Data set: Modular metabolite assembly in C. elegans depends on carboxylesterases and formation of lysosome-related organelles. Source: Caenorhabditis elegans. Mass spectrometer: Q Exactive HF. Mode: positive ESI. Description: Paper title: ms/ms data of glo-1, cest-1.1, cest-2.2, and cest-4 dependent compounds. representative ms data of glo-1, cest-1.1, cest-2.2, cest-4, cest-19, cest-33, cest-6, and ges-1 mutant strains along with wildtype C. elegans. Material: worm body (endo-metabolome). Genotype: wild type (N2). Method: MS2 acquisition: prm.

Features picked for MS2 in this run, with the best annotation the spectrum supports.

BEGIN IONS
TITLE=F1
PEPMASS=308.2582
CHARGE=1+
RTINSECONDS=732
62.061 999 C2H8NO+
69.071 81 C5H9+
74.998 44
81.071 175 C6H9+
95.086 160 C7H11+
107.086 54 C8H11+
109.102 82 C8H13+
119.086 47 C9H11+
120.081 103 C8H10N+
121.102 55 C9H13+
123.117 84 C9H15+
135.117 50 C10H15+
163.148 56 C12H19+
173.210 44
180.102 55 C10H14NO2+
229.195 50 C17H25+ (loss of C2H9NO2)
308.257 57 C19H34NO2+ (precursor)
END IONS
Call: NAE 17:3, C19H33NO2, [M+H]+; N-acylethanolamine by its class-specific fragments.

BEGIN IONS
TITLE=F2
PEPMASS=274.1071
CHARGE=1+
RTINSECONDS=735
67.055 101 C5H7+
69.034 106 C4H5O+
79.055 64 C6H7+
81.071 76 C6H9+
83.050 129 C5H7O+
91.055 48 C7H7+
93.070 67 C7H9+
95.086 44 C7H11+
98.060 95 C5H8NO+
102.092 64
105.070 46 C8H9+
107.086 45 C8H11+
118.066 56 C8H8N+
119.086 53 C9H11+
144.045 999 C9H6NO+
162.055 75 C9H8NO2+
214.123 52
END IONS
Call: Composition C15H16NO4+; not identified further. Confidence 1.00.

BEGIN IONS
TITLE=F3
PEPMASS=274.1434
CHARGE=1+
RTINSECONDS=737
55.055 107 C4H7+
67.055 768 C5H7+
69.034 331 C4H5O+
69.071 226 C5H9+
79.055 643 C6H7+
81.070 500 C6H9+
83.050 79 C5H7O+
84.045 62 C4H6NO+
85.053 156
86.060 118 C4H8NO+
91.055 523 C7H7+
93.070 523 C7H9+
95.086 503 C7H11+
98.061 999 C5H8NO+
105.070 305 C8H9+
107.086 328 C8H11+
109.065 69 C7H9O+
109.102 88 C8H13+
110.097 58 C7H12N+
112.076 164 C6H10NO+
117.070 79 C9H9+
119.086 371 C9H11+
121.102 91 C9H13+
124.076 141 C7H10NO+
125.084 148
133.101 327 C10H13+
135.117 66 C10H15+
138.092 146 C8H12NO+
144.045 609 C9H6NO+
147.117 141 C11H15+
150.092 96 C9H12NO+
152.107 161 C9H14NO+
166.123 181 C10H16NO+
189.165 103
204.139 58 C13H18NO+ (loss of C3H2O2)
214.122 130 C14H16NO+ (loss of C2H4O2)
END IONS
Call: Ion C16H20NO3+, likely [M+H]+ of C16H19NO3; structure open. Confidence 0.90.

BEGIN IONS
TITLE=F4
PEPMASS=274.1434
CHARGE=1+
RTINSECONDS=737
55.055 208 C4H7+
67.055 824 C5H7+
69.034 272 C4H5O+
69.070 247 C5H9+
79.055 613 C6H7+
81.071 696 C6H9+
83.050 94 C5H7O+
85.053 267
86.060 146 C4H8NO+
91.055 658 C7H7+
93.070 668 C7H9+
95.086 503 C7H11+
98.060 999 C5H8NO+
105.070 358 C8H9+
107.086 331 C8H11+
109.102 211 C8H13+
110.097 105 C7H12N+
112.076 169 C6H10NO+
117.070 94 C9H9+
118.066 89 C8H8N+
119.086 424 C9H11+
121.102 98 C9H13+
124.076 199 C7H10NO+
125.084 189
126.092 90 C7H12NO+
131.085 120 C10H11+
133.101 400 C10H13+
138.092 148 C8H12NO+
144.045 806 C9H6NO+
145.101 178 C11H13+
147.117 175 C11H15+
152.107 184 C9H14NO+
162.055 87 C9H8NO2+
166.123 140 C10H16NO+
189.163 102
214.123 209 C14H16NO+ (loss of C2H4O2)
END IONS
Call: Ion C16H20NO3+, likely [M+H]+ of C16H19NO3; structure open. Confidence 0.90.

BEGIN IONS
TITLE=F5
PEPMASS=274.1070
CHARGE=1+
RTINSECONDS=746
65.031 60
67.055 69 C5H7+
83.050 196 C5H7O+
118.065 97 C8H8N+
144.045 999 C9H6NO+
162.055 126 C9H8NO2+
215.812 74
END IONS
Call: Best ion formula, uncertain: C15H16NO4+. Confidence 0.50.

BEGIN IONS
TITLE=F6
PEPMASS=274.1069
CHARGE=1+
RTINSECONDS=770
57.071 186 C4H9+
70.066 239 C4H8N+
71.086 165 C5H11+
83.049 134 C5H7O+
88.076 791 C4H10NO+
102.092 191
106.087 806
118.066 47 C8H8N+
128.943 41
144.045 999 C9H6NO+
162.055 57 C9H8NO2+
230.248 48
256.263 575
END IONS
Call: Best ion formula, uncertain: C15H16NO4+. Confidence 0.68.

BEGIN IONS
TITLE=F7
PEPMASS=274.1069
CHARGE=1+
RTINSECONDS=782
83.050 136 C5H7O+
88.076 87 C4H10NO+
92.036 53
106.087 82
118.066 71 C8H8N+
144.045 999 C9H6NO+
162.056 48 C9H8NO2+
256.265 74
END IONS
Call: Best ion formula, uncertain: C15H16NO4+. Confidence 0.68.

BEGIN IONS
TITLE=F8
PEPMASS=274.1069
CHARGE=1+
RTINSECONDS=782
83.050 109 C5H7O+
88.076 82 C4H10NO+
106.087 73
118.066 59 C8H8N+
144.045 999 C9H6NO+
162.055 55 C9H8NO2+
256.263 93
END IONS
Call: Best ion formula, uncertain: C15H16NO4+. Confidence 0.68.

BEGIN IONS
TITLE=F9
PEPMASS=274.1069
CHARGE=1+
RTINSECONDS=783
83.050 127 C5H7O+
88.076 57 C4H10NO+
106.087 69
144.045 999 C9H6NO+
162.055 68 C9H8NO2+
256.264 64
END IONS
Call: Best ion formula, uncertain: C15H16NO4+. Confidence 0.68.

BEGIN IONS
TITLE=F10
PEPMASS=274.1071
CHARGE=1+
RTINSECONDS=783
57.071 56 C4H9+
70.066 43 C4H8N+
83.050 164 C5H7O+
88.076 85 C4H10NO+
106.087 101
131.841 44
144.045 999 C9H6NO+
162.055 52 C9H8NO2+
256.264 73
END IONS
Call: Formula C15H15NO4 ([M+H]+), rings plus double bonds: 9. No structure assigned.

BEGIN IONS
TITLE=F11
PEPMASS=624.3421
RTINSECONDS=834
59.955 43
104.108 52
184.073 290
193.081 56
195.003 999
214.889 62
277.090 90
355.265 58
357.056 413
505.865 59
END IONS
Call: Not annotated.

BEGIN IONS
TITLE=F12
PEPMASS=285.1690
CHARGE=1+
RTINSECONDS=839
55.055 102 C4H7+
67.055 369 C5H7+
81.034 65 C5H5O+
83.050 257 C5H7O+
85.065 77 C5H9O+
91.055 48 C7H7+
93.070 63 C7H9+
95.086 350 C7H11+
109.102 999 C8H13+
113.060 83 C6H9O2+
137.096 107 C9H13O+
241.068 697
254.984 40
267.081 61
END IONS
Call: Composition C15H25O5+; not identified further. Confidence 0.94.

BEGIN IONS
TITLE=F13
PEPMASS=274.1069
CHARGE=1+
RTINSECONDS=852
83.050 144 C5H7O+
118.065 54 C8H8N+
144.045 999 C9H6NO+
162.055 55 C9H8NO2+
END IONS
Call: Best ion formula, uncertain: C15H16NO4+. Confidence 0.50.

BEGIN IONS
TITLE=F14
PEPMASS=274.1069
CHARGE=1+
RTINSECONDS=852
83.050 144 C5H7O+
118.065 44 C8H8N+
144.044 999 C9H6NO+
162.055 40 C9H8NO2+
END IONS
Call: Best ion formula, uncertain: C15H16NO4+. Confidence 0.50.

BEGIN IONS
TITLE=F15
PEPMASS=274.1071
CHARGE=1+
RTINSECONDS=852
60.045 60 C2H6NO+
72.082 50 C4H10N+
83.050 155 C5H7O+
118.066 40 C8H8N+
144.044 999 C9H6NO+
145.009 43
256.264 48
END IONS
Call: Composition C15H16NO4+; not identified further. Likely class: Indoles and derivatives. Confidence 1.00.

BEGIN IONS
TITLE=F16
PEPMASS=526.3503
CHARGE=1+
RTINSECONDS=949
67.055 67 C5H7+
69.070 44 C5H9+
71.074 78
81.070 49 C6H9+
86.097 999 C5H12N+
91.055 61 C7H7+
95.086 46 C7H11+
104.108 56 C5H14NO+
125.000 398 C2H6O4P+
163.015 242 C5H8O4P+
181.026 172 C5H10O5P+
184.073 356
END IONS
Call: Composition C25H53NO8P+; not identified further. Likely class: Glycerophospholipids. Confidence 0.99.

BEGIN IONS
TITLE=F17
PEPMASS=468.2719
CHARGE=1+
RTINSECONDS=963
55.055 118 C4H7+
57.034 211 C3H5O+
57.071 562 C4H9+
58.024 51
60.081 68 C3H10N+
60.951 55
67.055 239 C5H7+
69.071 277 C5H9+
71.086 551 C5H11+
72.045 124 C3H6NO+
72.081 88 C4H10N+
81.070 328 C6H9+
83.086 324 C6H11+
85.029 94 C4H5O2+
85.102 289 C6H13+
86.097 270 C5H12N+
91.008 54
95.086 414 C7H11+
97.102 340 C7H13+
109.102 314 C8H13+
111.117 97 C8H15+
123.117 144 C9H15+
137.133 98 C10H17+
150.983 58
184.073 756
216.041 54
271.264 83 C17H35O2+
296.295 129 C19H38NO+
327.289 999 C20H39O3+
331.046 60
END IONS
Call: Ion C21H43NO8P+, likely [M+H]+ of C21H42NO8P; structure open. Likely class: Glycerophospholipids. Confidence 0.91.

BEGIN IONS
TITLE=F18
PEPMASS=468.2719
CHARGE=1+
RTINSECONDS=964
55.055 142 C4H7+
57.034 277 C3H5O+
57.071 899 C4H9+
62.061 80 C2H8NO+
67.055 145 C5H7+
69.071 260 C5H9+
71.086 639 C5H11+
72.045 102 C3H6NO+
79.055 48 C6H7+
81.070 458 C6H9+
83.086 375 C6H11+
85.029 104 C4H5O2+
85.102 370 C6H13+
86.097 300 C5H12N+
92.030 51
95.086 604 C7H11+
97.102 286 C7H13+
109.102 336 C8H13+
111.117 118 C8H15+
123.117 188 C9H15+
125.000 113 C2H6O4P+
137.133 73 C10H17+
184.073 683
271.262 103
276.952 49
296.294 98
327.289 999 C20H39O3+
END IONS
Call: Ion C21H43NO8P+, likely [M+H]+ of C21H42NO8P; structure open. Likely class: Glycerophospholipids. Confidence 0.91.
